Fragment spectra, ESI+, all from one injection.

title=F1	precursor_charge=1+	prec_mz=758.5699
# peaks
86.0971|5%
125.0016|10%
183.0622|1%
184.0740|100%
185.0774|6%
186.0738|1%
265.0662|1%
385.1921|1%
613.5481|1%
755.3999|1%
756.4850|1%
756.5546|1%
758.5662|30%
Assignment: Level 3: PC 34:2 | C42H80NO8P | [M+H]+. RT = 12.5 min.
Assigned peaks: 758.5662: precursor; 184.0740: C5H15NO4P+; 86.0971: C5H12N+

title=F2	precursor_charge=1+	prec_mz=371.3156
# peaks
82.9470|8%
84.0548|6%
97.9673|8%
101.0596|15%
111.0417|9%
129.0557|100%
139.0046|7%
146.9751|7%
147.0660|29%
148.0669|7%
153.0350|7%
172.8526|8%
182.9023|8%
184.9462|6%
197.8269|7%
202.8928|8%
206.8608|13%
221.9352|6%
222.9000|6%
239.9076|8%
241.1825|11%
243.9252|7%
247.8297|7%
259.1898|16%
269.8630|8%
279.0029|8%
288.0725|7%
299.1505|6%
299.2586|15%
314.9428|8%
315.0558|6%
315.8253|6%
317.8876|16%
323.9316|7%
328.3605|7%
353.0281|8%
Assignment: Ion formula C22H43O4+; adduct and structure open. Confidence 0.98. RT = 14.0 min.
Assigned peaks: 299.2586: C18H35O3+ (C4H8O lost); 241.1825: C14H25O3+; 147.0660: C6H11O4+; 129.0557: C6H9O3+; 101.0596: C5H9O2+

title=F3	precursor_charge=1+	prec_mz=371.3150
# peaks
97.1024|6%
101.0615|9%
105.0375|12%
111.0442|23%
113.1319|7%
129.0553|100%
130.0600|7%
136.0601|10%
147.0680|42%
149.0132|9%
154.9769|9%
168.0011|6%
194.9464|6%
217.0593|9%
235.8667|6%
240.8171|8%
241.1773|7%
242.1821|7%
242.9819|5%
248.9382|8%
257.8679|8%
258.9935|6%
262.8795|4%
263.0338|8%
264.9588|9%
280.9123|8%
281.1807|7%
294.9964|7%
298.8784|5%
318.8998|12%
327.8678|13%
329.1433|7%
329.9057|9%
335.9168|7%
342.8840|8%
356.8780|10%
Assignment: Ion formula C22H43O4+; adduct and structure open. Confidence 0.97. RT = 14.5 min.
Assigned peaks: 129.0553: C6H9O3+; 111.0442: C6H7O2+; 97.1024: C7H13+

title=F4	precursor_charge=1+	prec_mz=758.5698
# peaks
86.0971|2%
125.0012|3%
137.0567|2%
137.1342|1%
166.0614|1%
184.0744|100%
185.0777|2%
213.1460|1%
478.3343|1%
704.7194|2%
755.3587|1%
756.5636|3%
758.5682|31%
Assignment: Fragments are those of a phosphatidylcholine. Mass fits PC 34:2, C42H80NO8P, as [M+H]+. RT = 12.5 min.
Assigned peaks: 758.5682: precursor; 184.0744: C5H15NO4P+

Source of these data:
Organism or sample type: Mus musculus
MS platform: maXis 4G
This injection: extract: methanol; setting: germ-free; material: portal vein blood plasma; dose: 10x dilution
Title: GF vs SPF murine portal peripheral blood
